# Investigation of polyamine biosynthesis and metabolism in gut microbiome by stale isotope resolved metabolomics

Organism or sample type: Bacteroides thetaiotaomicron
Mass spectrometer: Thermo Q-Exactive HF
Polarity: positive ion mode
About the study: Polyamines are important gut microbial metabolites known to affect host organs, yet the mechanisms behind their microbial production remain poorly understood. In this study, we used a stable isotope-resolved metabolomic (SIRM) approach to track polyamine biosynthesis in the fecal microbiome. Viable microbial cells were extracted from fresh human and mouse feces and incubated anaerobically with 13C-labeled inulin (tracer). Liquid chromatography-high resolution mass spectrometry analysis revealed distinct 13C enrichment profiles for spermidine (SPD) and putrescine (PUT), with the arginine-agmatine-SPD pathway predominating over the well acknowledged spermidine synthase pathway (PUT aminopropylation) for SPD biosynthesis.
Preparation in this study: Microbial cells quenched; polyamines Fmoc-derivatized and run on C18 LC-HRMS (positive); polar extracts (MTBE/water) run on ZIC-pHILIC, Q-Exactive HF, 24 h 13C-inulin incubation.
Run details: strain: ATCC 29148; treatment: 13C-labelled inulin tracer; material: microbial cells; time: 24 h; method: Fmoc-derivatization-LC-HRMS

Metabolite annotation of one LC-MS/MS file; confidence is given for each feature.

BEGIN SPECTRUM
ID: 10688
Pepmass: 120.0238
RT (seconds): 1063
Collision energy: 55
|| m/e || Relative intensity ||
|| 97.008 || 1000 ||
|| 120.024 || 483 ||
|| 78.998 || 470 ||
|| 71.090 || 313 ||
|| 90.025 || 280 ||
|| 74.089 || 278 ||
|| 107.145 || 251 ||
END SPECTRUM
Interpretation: No confident match or formula.

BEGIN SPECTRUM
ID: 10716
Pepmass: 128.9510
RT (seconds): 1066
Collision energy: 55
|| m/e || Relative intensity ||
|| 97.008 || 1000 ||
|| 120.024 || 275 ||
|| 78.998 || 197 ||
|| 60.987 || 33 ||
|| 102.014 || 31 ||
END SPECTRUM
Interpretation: Not annotated.

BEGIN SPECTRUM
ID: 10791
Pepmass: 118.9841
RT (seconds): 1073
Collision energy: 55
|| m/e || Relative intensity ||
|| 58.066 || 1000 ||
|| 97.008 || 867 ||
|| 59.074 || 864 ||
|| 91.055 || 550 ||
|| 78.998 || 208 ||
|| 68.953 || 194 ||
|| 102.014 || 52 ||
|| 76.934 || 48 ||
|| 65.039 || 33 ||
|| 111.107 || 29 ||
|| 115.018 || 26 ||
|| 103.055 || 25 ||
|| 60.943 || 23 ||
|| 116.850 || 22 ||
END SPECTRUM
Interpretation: Unknown.

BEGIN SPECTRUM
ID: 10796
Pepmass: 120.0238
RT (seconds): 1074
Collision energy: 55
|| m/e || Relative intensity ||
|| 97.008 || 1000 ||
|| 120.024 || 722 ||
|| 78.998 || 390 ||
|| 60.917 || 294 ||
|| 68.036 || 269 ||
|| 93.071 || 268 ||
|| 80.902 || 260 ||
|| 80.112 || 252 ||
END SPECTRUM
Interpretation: Unknown.

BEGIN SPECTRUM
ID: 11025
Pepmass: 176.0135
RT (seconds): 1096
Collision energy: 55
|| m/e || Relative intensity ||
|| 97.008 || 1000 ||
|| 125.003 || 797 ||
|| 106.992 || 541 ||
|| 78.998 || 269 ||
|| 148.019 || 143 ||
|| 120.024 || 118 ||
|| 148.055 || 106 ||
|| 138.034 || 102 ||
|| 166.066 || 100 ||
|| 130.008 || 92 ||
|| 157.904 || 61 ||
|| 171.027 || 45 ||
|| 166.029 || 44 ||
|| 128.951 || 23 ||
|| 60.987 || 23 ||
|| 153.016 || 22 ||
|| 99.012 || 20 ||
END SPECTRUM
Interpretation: Unassigned.
